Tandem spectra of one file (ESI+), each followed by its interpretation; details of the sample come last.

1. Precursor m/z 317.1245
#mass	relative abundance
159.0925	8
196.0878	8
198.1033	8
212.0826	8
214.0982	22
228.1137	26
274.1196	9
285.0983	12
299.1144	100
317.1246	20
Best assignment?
Likely formula C15H16N4O4 ([M+H]+, ion C15H17N4O4+). Likely class: Pteridines and derivatives. (p = 0.93). Retention time: 141 s.
Peak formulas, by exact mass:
159.0925: C10H11N2+
196.0878: C12H10N3+
198.1033: C12H12N3+
212.0826: C12H10N3O+
214.0982: C12H12N3O+
228.1137: C13H14N3O+ loss of C2H3NO3
274.1196: C14H16N3O3+ loss of HNCO
299.1144: C15H15N4O3+ loss of H2O
317.1246: precursor

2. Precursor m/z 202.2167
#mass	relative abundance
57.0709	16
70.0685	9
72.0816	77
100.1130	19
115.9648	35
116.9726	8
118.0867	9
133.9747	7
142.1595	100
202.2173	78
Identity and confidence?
Likely formula C12H27NO ([M+H]+, ion C12H28NO+). (p = 0.96). Retention time: 152 s.
Peak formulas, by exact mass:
57.0709: C4H9+
72.0816: C4H10N+
100.1130: C6H14N+
142.1595: C9H20N+ loss of C3H8O
202.2173: precursor

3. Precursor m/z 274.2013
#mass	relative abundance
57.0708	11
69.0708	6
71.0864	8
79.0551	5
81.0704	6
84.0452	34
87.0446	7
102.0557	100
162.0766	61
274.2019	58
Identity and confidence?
Likely formula C14H27NO4 ([M+H]+, ion C14H28NO4+). (p = 0.91). Retention time: 155 s.
Structure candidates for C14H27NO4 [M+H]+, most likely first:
CCCCCC(CC)NC(CCCC(=O)O)C(=O)O (0.07)
3-[2-carboxyethyl(octan-3-yl)amino]propanoic acid, CCCCCC(CC)N(CCC(=O)O)CCC(=O)O (0.07)
other (0.86)
Peak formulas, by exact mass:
57.0708: C4H9+
69.0708: C5H9+
71.0864: C5H11+
79.0551: C6H7+
81.0704: C6H9+
84.0452: C4H6NO+
87.0446: C4H7O2+
102.0557: C4H8NO2+
162.0766: C6H12NO4+
274.2019: precursor

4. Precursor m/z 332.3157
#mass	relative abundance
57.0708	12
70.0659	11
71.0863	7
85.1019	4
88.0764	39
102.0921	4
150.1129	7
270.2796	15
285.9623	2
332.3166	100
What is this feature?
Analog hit: 2,2'-(Tetradecylimino)diethanol | CCCCCCCCCCCCCCN(CCO)CCO | [M+H]+ | delta +30.0106 | +CH2O. Ion C19H42NO3+, neutral C19H41NO3. The formula is firmer than the structure. Retention time: 163 s.
Peak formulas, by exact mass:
57.0708: C4H9+
70.0659: C4H8N+
71.0863: C5H11+
85.1019: C6H13+
88.0764: C4H10NO+
102.0921: C5H12NO+
270.2796: C17H36NO+ loss of C2H6O2
332.3166: precursor

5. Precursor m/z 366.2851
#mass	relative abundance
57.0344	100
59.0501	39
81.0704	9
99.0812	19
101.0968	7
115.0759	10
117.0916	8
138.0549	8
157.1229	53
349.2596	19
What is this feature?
Likely formula C18H36O6 ([M+NH4]+, ion C18H40NO6+). (p = 0.97). Retention time: 166 s.
Structure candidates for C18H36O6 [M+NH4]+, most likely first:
CC1COC(C)COC(C)COC(C)COC(C)COC(C)CO1 (0.12)
1,5,9,13,17,21-hexaoxacyclotetracosane, C1COCCCOCCCOCCCOCCCOCCCOC1 (0.08)
C=CCOCC(C)OCC(C)OCC(C)OCC(C)OCC(C)O (0.08)
C=CCOC(C)COC(C)COC(C)COC(C)COC(C)CO (0.04)
other (0.68)
Peak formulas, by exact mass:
57.0344: C3H5O+
59.0501: C3H7O+
81.0704: C6H9+
99.0812: C6H11O+
101.0968: C6H13O+
115.0759: C6H11O2+
117.0916: C6H13O2+
157.1229: C9H17O2+
349.2596: C18H37O6+ loss of NH3

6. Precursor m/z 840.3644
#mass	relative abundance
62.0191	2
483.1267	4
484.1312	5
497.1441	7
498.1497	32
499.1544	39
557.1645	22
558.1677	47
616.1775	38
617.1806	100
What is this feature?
No confident match or formula. Retention time: 166 s.

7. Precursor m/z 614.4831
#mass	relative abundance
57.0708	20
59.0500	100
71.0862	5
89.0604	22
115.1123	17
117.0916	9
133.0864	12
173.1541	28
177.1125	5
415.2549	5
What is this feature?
Likely formula C31H64O10 ([M+NH4]+, ion C31H68NO10+). Likely class: Organooxygen compounds. (p = 0.93). Retention time: 188 s.
Structure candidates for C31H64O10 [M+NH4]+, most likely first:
CCCCOCC(C)OCC(C)OCC(C)OCC(C)OCC(C)OCC(C)OCC(C)OCC(C)OCC(C)O (0.46)
CCCCOC(C)COC(C)COC(C)COC(C)COC(C)COC(C)COC(C)COC(C)COC(C)CO (0.09)
other (0.45)
Peak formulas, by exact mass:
57.0708: C4H9+
59.0500: C3H7O+
71.0862: C5H11+
89.0604: C4H9O2+
115.1123: C7H15O+
117.0916: C6H13O2+
133.0864: C6H13O3+
173.1541: C10H21O2+
177.1125: C8H17O4+
415.2549: C18H39O10+

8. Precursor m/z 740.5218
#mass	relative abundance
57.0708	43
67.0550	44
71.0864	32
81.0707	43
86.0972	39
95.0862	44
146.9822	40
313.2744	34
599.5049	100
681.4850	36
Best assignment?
Likely formula C41H74NO8P ([M+H]+, ion C41H75NO8P+). Likely class: Glycerophospholipids. (p = 0.96). Retention time: 324 s.
Peak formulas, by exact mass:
57.0708: C4H9+
67.0550: C5H7+
71.0864: C5H11+
81.0707: C6H9+
86.0972: C5H12N+
95.0862: C7H11+
313.2744: C19H37O3+
599.5049: C39H67O4+

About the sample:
Sample origin: Mus musculus
Mass spectrometer: Q Exactive Plus
Latitude and longitude as deposited: 35.19 N, 97.44 W
Material: lung tissue
Method: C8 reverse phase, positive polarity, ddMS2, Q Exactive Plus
Treatment: uninfected control
Health: healthy
Extract: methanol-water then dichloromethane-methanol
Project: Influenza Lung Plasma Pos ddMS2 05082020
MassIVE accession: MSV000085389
